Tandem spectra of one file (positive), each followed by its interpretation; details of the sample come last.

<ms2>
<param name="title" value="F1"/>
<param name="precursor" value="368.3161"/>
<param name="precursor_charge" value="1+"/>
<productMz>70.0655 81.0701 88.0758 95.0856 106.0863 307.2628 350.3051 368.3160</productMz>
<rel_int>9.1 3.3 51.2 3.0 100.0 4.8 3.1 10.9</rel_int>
<annotation>"C4H8N+" "" "C4H10NO+" "" "C4H12NO2+" "C20H35O2+ loss of C2H7NO" "" "C22H42NO3+ (precursor)"</annotation>
</ms2>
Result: Lipid FA 18:2 amide of diethanolamine (C22H41NO3, [M+H]+); chains and positions are not fixed. Confidence 0.97. Observed at 6.9 min.

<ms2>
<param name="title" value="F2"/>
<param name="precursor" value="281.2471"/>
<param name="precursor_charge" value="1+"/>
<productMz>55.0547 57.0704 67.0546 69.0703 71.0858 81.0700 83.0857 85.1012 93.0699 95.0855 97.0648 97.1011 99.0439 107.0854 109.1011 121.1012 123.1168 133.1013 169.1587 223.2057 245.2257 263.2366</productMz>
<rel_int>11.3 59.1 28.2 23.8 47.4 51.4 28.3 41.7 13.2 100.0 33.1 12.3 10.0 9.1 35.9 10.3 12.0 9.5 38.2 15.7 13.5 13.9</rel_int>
<annotation>"C4H7+" "C4H9+" "C5H7+" "C5H9+" "C5H11+" "C6H9+" "C6H11+" "C6H13+" "C7H9+" "C7H11+" "C6H9O+" "C7H13+" "C5H7O2+" "C8H11+" "C8H13+" "C9H13+" "C9H15+" "C10H13+" "C11H21O+" "C15H27O+ loss of C3H6O" "C18H29+ loss of 2 H2O" "C18H31O+ loss of H2O"</annotation>
</ms2>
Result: Ion formula C18H33O2+; adduct and structure open. Class: Fatty Acyls. Confidence 1.00. Observed at 6.6 min.

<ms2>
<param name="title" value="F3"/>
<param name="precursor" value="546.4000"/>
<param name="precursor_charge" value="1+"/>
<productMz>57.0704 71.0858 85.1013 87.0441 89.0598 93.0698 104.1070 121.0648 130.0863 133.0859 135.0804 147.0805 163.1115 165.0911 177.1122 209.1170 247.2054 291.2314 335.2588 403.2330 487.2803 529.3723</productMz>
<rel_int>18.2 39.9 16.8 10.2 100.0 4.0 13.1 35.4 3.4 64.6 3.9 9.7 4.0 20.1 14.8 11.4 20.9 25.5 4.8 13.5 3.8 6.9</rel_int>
<annotation>"C4H9+" "C5H11+" "C6H13+" "C4H7O2+" "" "C7H9+" "" "C8H9O+" "" "" "" "C10H11O+" "C11H15O+" "C10H13O2+" "" "C12H17O3+" "C17H27O+" "C19H31O2+" "" "C20H35O8+" "" "C29H53O8+ loss of NH3"</annotation>
</ms2>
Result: Ion formula C29H56NO8+; adduct and structure open. Class: Benzene and substituted derivatives. Confidence 1.00. Observed at 6.8 min.

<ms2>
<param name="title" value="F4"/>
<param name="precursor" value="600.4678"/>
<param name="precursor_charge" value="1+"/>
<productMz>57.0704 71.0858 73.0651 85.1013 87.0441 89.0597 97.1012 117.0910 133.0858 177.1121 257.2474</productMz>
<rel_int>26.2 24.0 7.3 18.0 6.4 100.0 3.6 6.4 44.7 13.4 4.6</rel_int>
<annotation>"C4H9+" "C5H11+" "C4H9O+" "C6H13+" "C4H7O2+" "C4H9O2+" "C7H13+" "C6H13O2+" "C6H13O3+" "C8H17O4+" "C16H33O2+"</annotation>
</ms2>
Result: Putatively Polidocanol (C30H62O10, [M+NH4]+): CCCCCCCCCCCCOCCOCCOCCOCCOCCOCCOCCOCCOCCO Branching and double-bond position are not determined by this spectrum. Observed at 6.7 min.

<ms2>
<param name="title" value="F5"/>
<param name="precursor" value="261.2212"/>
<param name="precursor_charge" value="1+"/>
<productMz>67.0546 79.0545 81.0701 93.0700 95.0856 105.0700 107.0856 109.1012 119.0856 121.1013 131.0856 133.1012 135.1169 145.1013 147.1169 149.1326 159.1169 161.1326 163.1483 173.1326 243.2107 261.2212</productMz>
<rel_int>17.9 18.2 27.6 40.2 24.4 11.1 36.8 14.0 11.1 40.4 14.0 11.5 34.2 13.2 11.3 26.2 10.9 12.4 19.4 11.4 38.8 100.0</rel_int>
<annotation>"C5H7+" "C6H7+" "C6H9+" "C7H9+" "C7H11+" "C8H9+" "C8H11+" "C8H13+" "C9H11+" "C9H13+" "C10H11+" "C10H13+" "C10H15+" "C11H13+" "C11H15+" "C11H17+" "C12H15+" "C12H17+" "C12H19+ loss of C6H10O" "C13H17+ loss of C5H12O" "C18H27+ loss of H2O" "C18H29O+ (precursor)"</annotation>
</ms2>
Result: Ion formula C18H29O+; adduct and structure open. Confidence 1.00. Observed at 6.9 min.

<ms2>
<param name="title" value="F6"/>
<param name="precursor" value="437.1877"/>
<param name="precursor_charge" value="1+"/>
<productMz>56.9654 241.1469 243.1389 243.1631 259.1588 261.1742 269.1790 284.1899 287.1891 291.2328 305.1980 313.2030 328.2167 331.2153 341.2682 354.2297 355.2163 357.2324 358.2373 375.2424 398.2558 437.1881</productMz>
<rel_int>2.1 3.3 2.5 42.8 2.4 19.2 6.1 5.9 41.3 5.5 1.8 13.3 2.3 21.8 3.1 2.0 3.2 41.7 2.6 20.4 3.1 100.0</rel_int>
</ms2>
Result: No annotation. Observed at 6.5 min.

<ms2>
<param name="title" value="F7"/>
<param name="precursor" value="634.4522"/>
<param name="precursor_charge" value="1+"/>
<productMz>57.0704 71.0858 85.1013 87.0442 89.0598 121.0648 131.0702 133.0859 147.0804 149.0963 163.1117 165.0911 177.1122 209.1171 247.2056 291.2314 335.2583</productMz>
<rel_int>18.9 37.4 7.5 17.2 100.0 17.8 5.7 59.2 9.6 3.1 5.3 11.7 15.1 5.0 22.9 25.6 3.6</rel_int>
<annotation>"C4H9+" "C5H11+" "C6H13+" "C4H7O2+" "C4H9O2+" "C8H9O+" "C6H11O3+" "C6H13O3+" "C10H11O+" "C10H13O+" "C11H15O+" "C10H13O2+" "C8H17O4+" "C12H17O3+" "C17H27O+" "C19H31O2+" "C21H35O3+"</annotation>
</ms2>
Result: Putatively Nonoxynol-9 (C33H60O10, [M+NH4]+): CCCCCCCCCc1ccc(OCCOCCOCCOCCOCCOCCOCCOCCOCCO)cc1. Compound class: Benzenoids / Phenol ethers. Observed at 6.8 min.

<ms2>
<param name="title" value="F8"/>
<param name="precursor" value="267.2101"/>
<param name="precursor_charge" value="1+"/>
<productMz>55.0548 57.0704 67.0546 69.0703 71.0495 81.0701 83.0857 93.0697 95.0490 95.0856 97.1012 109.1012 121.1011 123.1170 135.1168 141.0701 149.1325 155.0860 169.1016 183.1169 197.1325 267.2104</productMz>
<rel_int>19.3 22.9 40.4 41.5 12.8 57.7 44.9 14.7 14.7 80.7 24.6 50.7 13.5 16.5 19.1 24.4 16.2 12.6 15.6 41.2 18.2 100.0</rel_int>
<annotation>"C4H7+" "C4H9+" "C5H7+" "C5H9+" "" "C6H9+" "C6H11+" "C7H9+" "" "C7H11+" "C7H13+" "C8H13+" "C9H13+" "C9H15+" "C10H15+" "C11H9+" "C11H17+" "C12H11+" "C13H13+ loss of C7H14" "C14H15+ loss of C6H12" "C15H17+ loss of C5H10" "C20H27+ (precursor)"</annotation>
</ms2>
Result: Ion formula C20H27+; adduct and structure open. Confidence 0.91. Observed at 6.6 min.

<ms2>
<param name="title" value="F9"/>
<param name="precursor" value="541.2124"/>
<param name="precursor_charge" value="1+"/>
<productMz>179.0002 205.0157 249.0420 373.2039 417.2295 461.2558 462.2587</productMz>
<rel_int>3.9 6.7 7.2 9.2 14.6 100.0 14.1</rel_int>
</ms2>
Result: No annotation. Observed at 6.6 min.

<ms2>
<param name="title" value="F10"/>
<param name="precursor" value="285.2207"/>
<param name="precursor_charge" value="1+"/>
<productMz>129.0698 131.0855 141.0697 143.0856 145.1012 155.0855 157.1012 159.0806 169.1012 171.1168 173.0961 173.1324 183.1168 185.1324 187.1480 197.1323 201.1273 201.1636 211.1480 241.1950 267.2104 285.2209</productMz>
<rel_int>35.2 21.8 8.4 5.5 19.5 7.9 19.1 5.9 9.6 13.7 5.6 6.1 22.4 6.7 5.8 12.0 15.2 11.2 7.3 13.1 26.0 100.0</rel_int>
<annotation>"C10H9+" "C10H11+" "C11H9+" "C11H11+" "C11H13+" "C12H11+" "C12H13+" "C11H11O+" "C13H13+" "C13H15+" "C12H13O+" "C13H17+" "C14H15+" "C14H17+" "C14H19+ loss of C6H10O" "C15H17+ loss of C5H12O" "C14H17O+ loss of C6H12" "C15H21+ loss of C5H8O" "C16H19+ loss of C4H10O" "C18H25+ loss of C2H4O" "C20H27+ loss of H2O" "C20H29O+ (precursor)"</annotation>
</ms2>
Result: Ion formula C20H29O+; adduct and structure open. Confidence 1.00. Observed at 6.6 min.

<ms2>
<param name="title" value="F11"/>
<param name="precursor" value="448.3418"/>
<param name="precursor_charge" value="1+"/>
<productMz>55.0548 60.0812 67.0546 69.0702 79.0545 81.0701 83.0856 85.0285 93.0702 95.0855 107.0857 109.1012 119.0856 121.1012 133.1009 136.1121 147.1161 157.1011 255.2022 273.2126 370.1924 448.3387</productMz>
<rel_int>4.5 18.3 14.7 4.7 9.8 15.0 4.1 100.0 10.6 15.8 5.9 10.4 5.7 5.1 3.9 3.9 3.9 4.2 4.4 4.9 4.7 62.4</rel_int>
<annotation>"C4H7+" "C3H10N+" "C5H7+" "C5H9+" "C6H7+" "C6H9+" "C6H11+" "C4H5O2+" "C7H9+" "C7H11+" "C8H11+" "C8H13+" "C9H11+" "C9H13+" "C10H13+" "" "C11H15+" "C12H13+" "" "" "" "C27H46NO4+ (precursor)"</annotation>
</ms2>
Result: [M+H]+ of C27H45NO4. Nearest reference: CAR 20:4; the fit is partial. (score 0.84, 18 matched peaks). Observed at 6.5 min.

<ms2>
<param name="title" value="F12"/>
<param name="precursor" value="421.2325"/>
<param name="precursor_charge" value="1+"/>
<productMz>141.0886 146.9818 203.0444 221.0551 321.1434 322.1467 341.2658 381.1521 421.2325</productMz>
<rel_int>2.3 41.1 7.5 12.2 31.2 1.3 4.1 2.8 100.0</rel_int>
<annotation>"C6H14NaO2+" "C2H5NaO4P+" "C6H13NaO4P+" "C6H15NaO5P+" "C12H27NaO6P+" "" "C18H38NaO4+ loss of HPO3" "" "C18H39NaO7P+ (precursor)"</annotation>
</ms2>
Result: Ion C18H39NaO7P+, likely [M+Na]+ of C18H39O7P; structure open. Class: Organic phosphoric acids and derivatives. Confidence 1.00. Observed at 6.6 min.
Structure candidates for C18H39O7P [M+Na]+, most likely first: Tri(butoxyethyl)phosphate, CCCCOCCOP(=O)(OCCOCCCC)OCCOCCCC: 0.17; something else: 0.83

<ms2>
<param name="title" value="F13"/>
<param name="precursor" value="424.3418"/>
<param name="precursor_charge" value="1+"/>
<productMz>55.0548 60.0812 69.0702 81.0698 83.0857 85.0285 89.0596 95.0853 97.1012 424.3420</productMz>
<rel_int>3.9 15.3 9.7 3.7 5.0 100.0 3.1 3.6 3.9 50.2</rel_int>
<annotation>"" "C3H10N+" "C5H9+" "" "C6H11+" "C4H5O2+" "" "" "" "C25H46NO4+ (precursor)"</annotation>
</ms2>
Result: Ion formula C25H46NO4+; adduct and structure open. Confidence 1.00. Observed at 6.5 min.

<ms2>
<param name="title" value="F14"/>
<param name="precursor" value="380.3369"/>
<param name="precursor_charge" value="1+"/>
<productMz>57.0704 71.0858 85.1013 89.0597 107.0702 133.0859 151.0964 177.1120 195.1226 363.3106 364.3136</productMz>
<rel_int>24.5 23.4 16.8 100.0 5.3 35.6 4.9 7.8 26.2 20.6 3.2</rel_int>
<annotation>"C4H9+" "C5H11+" "C6H13+" "" "C4H11O3+" "" "C6H15O4+" "" "C8H19O5+" "C20H43O5+ loss of NH3" ""</annotation>
</ms2>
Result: [M+NH4]+ of C20H42O5: 3,6,9,12-Tetraoxatetracosan-1-ol, CCCCCCCCCCCCOCCOCCOCCOCCO, or an isomer much like it. Class: Organooxygen compounds. Confidence 0.98. Observed at 6.6 min.
Structure candidates for C20H42O5 [M+NH4]+, most likely first: 3,6,9,12-Tetraoxatetracosan-1-ol, CCCCCCCCCCCCOCCOCCOCCOCCO: 0.40; 2-[2-[2-[2-(5-methylundecoxy)ethoxy]ethoxy]ethoxy]ethanol, CCCCCCC(C)CCCCOCCOCCOCCOCCO: 0.05; something else: 0.55

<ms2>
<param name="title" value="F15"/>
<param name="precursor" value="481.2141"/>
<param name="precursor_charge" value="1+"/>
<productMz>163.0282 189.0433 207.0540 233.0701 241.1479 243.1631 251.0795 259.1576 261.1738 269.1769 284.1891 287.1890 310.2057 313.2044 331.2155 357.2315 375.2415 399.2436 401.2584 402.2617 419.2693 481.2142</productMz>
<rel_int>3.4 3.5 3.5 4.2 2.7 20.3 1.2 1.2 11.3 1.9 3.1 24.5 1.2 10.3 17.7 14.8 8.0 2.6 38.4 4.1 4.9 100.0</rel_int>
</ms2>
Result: Unassigned. Observed at 6.6 min.

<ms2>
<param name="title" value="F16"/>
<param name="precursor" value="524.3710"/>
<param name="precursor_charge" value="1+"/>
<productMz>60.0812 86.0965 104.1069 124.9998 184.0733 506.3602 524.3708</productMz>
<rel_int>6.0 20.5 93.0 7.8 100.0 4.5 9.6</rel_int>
<annotation>"C3H10N+" "C5H12N+" "C5H14NO+" "C2H6O4P+" "C5H15NO4P+" "C26H53NO6P+ loss of H2O" "C26H55NO7P+ (precursor)"</annotation>
</ms2>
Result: LPC 18:0, C26H54NO7P, [M+H]+; lysophosphatidylcholine by its class-specific fragments. Observed at 6.9 min.

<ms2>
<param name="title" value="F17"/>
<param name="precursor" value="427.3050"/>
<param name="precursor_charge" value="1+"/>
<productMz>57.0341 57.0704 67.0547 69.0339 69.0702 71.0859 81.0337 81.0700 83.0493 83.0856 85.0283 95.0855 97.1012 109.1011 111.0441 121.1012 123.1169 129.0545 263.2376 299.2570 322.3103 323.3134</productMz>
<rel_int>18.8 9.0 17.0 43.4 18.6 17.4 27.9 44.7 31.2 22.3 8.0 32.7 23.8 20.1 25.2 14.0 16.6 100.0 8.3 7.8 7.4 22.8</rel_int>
<annotation>"C3H5O+" "C4H9+" "C5H7+" "C4H5O+" "C5H9+" "C5H11+" "C5H5O+" "C6H9+" "C5H7O+" "C6H11+" "C4H5O2+" "C7H11+" "C7H13+" "C8H13+" "C6H7O2+" "C9H13+" "C9H15+" "C6H9O3+" "C18H31O+" "C18H35O3+" "" ""</annotation>
</ms2>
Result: Ion formula C24H43O6+; adduct and structure open. Class: Fatty Acyls. Confidence 0.96. Observed at 6.5 min.
Structure candidates, most likely first: CCCCCC=CCC=CCCCCCCCC(=O)OC(CO)C1OCC(O)C1O as [M+H]+: 0.09; CCCCCCC(O)CC=CCCCCCCCC(=O)OC(CO)C1OCC(O)C1O as [M+H-H2O]+: 0.04; something else: 0.87

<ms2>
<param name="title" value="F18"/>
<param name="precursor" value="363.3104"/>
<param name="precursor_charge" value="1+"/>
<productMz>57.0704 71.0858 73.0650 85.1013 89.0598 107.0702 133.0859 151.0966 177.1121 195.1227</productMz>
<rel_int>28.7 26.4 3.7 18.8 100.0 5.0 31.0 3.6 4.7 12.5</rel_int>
<annotation>"C4H9+" "C5H11+" "C4H9O+" "C6H13+" "" "C4H11O3+" "" "C6H15O4+" "" "C8H19O5+"</annotation>
</ms2>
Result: 3,6,9,12-Tetraoxatetracosan-1-ol, C20H42O5, [M+H]+, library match (level 2). SMILES CCCCCCCCCCCCOCCOCCOCCOCCO Chain, branch and double-bond positions are not determined. Possibly an in-source product of F14. Observed at 6.5 min.

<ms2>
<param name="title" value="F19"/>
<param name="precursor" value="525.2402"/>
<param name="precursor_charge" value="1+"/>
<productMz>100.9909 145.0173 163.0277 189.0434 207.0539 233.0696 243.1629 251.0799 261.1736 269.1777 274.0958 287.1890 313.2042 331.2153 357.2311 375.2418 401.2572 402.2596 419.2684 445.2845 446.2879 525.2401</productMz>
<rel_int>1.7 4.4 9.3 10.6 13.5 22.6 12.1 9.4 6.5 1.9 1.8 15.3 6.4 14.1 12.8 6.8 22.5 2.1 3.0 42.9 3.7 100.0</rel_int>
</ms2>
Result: No annotation. Observed at 6.6 min.

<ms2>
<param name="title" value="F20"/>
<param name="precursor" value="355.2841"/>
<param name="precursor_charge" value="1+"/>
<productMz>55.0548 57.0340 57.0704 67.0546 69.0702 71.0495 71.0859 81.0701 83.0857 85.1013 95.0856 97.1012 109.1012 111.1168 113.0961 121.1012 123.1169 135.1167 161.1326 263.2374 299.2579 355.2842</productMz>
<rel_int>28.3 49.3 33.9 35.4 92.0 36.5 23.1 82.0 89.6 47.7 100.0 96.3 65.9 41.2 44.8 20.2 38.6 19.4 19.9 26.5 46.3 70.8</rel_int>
<annotation>"C4H7+" "C3H5O+" "C4H9+" "C5H7+" "C5H9+" "C4H7O+" "C5H11+" "C6H9+" "C6H11+" "C6H13+" "C7H11+" "C7H13+" "C8H13+" "C8H15+" "C7H13O+" "C9H13+" "C9H15+" "C10H15+" "" "C18H31O+ loss of C3H8O3" "" "C21H39O4+ (precursor)"</annotation>
</ms2>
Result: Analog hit: MG 16:1 | [M+H-H2O]+ | delta +44.0262 | +C2H4O. That gives C21H39O4+. Treat the relationship as a lead only. Observed at 6.6 min.

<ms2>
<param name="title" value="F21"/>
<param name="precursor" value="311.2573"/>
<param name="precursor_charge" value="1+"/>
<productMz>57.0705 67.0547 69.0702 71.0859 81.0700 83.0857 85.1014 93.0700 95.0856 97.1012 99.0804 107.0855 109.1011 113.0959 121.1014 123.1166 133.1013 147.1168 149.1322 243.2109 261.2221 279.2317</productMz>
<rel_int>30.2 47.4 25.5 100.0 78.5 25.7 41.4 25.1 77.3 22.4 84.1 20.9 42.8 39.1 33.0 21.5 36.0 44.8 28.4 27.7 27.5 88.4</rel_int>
<annotation>"C4H9+" "C5H7+" "C5H9+" "C5H11+" "C6H9+" "C6H11+" "C6H13+" "C7H9+" "C7H11+" "C7H13+" "C6H11O+" "C8H11+" "C8H13+" "C7H13O+" "C9H13+" "C9H15+" "C10H13+" "C11H15+" "C11H17+" "C18H27+ loss of CH8O3" "C18H29O+ loss of CH6O2" "C18H31O2+ loss of CH4O"</annotation>
</ms2>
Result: Ion formula C19H35O3+; adduct and structure open. Class: Fatty Acyls. Confidence 1.00. Observed at 6.5 min.

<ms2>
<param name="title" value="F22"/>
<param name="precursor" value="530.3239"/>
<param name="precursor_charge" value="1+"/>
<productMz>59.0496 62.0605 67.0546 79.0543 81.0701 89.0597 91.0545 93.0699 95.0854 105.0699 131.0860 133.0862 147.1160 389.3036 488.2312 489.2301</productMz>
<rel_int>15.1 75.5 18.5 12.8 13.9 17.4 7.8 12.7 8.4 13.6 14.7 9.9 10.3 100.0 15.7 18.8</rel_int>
<annotation>"C3H7O+" "C2H8NO+" "C5H7+" "C6H7+" "C6H9+" "" "C7H7+" "C7H9+" "C7H11+" "C8H9+" "C10H11+" "" "C11H15+" "" "" ""</annotation>
</ms2>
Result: LPE 22:4, C27H48NO7P, [M+H]+; lysophosphatidylethanolamine by its class-specific fragments. Observed at 6.5 min.

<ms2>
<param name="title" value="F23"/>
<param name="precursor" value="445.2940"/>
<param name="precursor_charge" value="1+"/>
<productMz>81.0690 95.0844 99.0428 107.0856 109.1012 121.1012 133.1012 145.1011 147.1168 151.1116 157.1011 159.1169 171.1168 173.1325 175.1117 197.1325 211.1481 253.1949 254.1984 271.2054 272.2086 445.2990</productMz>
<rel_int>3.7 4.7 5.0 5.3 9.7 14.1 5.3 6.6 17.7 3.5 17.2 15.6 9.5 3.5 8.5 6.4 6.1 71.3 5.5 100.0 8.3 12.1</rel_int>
<annotation>"" "" "" "C8H11+" "C8H13+" "C9H13+" "C10H13+" "C11H13+" "C11H15+" "" "C12H13+" "C12H15+" "C13H15+" "" "C12H15O+" "C15H17+" "C16H19+" "C19H25+" "" "C19H27O+" "" "C27H41O5+ (precursor)"</annotation>
</ms2>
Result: Ion C27H41O5+, likely [M+H]+ of C27H40O5; structure open. Class: Steroids and steroid derivatives. Confidence 0.98. Observed at 6.5 min.

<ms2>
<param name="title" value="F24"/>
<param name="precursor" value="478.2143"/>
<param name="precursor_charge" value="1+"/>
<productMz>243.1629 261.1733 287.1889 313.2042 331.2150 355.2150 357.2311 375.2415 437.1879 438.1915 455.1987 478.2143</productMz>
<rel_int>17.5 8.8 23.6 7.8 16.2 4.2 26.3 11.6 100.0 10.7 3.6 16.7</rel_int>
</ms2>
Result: No confident match or formula. Observed at 6.5 min.

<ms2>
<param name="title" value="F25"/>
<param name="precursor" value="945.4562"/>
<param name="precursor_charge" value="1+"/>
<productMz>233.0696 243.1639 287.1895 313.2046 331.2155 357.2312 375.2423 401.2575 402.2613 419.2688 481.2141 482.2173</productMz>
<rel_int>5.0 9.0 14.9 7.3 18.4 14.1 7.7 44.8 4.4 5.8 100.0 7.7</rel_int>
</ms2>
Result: Unassigned. Observed at 6.6 min.

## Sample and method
Organism: Mus musculus
MS platform: Q Exactive
Material: serum
Method: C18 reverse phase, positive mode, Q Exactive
Strain: C57BL/6N
Treatment: sleep deprivation
Extract: methanol-water (4:1)
Project: ONR Primary - plasma
MassIVE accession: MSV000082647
